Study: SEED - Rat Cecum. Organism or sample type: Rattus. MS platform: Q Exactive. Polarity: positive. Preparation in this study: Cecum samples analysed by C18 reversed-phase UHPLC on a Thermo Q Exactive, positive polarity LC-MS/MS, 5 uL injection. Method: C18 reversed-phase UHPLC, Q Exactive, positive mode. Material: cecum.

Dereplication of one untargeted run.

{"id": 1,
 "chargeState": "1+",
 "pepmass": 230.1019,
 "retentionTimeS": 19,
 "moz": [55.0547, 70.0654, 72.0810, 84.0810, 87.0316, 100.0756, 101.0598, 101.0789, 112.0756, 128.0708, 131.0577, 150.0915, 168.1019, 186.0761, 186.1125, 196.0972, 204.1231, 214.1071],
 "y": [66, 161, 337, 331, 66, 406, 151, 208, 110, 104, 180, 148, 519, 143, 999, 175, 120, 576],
 "annotation": ["C4H7+", "C4H8N+", "C4H10N+", "C5H10N+", "", "C5H10NO+", "C5H9O2+", "", "C6H10NO+", "C6H10NO2+", "", "C9H12NO+ (loss of CH4O4)", "C9H14NO2+ (loss of CH2O3)", "C8H12NO4+ (loss of C2H4O)", "C9H16NO3+ (loss of CO2)", "", "", ""]}
-> Composition C10H16NO5+; not identified further.

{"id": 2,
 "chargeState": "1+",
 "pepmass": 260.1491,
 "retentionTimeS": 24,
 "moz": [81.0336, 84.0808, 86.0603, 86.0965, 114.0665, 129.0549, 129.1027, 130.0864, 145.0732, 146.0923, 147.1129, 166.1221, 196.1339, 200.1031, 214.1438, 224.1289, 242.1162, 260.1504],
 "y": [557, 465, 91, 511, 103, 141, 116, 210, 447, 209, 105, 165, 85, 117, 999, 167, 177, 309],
 "annotation": ["C5H5O+", "C5H10N+", "C4H8NO+", "C5H12N+", "", "C6H9O3+", "", "C6H12NO2+", "", "", "", "C10H16NO+ (loss of C2H6O4)", "C11H18NO2+ (loss of CH2O2 + H2O)", "", "C11H20NO3+ (loss of CH2O2)", "C12H18NO3+ (loss of 2 H2O)", "", "C12H22NO5+ precursor"]}
-> Tentative composition C12H22NO5+.

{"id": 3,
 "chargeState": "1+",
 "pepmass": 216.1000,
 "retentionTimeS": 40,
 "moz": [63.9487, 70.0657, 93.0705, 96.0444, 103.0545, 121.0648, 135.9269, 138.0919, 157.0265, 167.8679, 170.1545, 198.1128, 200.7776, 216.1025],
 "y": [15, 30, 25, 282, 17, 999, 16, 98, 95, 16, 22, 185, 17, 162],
 "annotation": ["", "", "", "C5H6NO+", "", "C8H9O+ (loss of C3H6NNaO)", "", "C8H12NO+ (loss of C3H3NaO)", "C8H6NaO2+ (loss of C3H9N)", "", "", "", "", ""]}
-> Composition C11H15NNaO2+; not identified further. This ion alone may not settle the call.

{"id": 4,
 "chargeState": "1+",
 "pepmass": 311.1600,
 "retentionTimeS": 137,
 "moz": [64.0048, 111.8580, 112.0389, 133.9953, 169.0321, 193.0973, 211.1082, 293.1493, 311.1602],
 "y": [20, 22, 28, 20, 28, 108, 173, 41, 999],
 "annotation": ["C3N2+•", "", "C5H6NO2+", "", "", "C10H13N2O2+", "C10H15N2O3+", "C15H21N2O4+ (loss of H2O)", "C15H23N2O5+ precursor"]}
-> Tentative composition C15H23N2O5+.

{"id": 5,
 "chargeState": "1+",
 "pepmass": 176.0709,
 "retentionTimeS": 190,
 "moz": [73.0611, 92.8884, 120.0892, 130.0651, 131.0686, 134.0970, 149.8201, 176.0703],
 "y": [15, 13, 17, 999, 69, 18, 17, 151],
 "annotation": ["", "", "", "C9H8N+ (loss of CH2O2)", "", "", "", "C10H10NO2+ precursor"]}
-> C10H10NO2+; most likely C10H9NO2 as [M+H]+. No structure assigned.
Chance of each structure for C10H9NO2 [M+H]+: Indole-3-acetic acid, O=C(O)Cc1c[nH]c2ccccc12 (29%); other (71%)
